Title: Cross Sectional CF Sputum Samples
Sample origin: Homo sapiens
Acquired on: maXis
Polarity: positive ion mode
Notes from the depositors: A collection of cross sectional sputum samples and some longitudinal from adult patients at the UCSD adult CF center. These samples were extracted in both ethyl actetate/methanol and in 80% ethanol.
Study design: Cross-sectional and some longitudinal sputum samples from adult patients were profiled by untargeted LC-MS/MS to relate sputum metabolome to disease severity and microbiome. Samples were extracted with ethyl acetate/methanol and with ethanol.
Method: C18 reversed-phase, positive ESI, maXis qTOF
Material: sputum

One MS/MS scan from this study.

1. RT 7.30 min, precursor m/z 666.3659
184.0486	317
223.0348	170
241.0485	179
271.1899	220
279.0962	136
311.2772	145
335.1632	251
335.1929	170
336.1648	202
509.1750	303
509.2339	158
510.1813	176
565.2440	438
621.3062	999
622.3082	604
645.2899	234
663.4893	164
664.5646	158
C37H45FN9O2+ fits the precursor and fragments; [M+H]+ of C37H44FN9O2. Structure not assigned.
Peak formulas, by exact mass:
  622.3082: C34H37FN9O2+
  621.3062: C35H38FN8O2+
  565.2440: C31H30FN8O2+
  510.1813: C26H21FN9O2+
  509.2339: C31H30FN4O2+
  336.1648: C21H21FN2O+•
  279.0962: C12H9N9+•
  271.1899: C16H23N4+
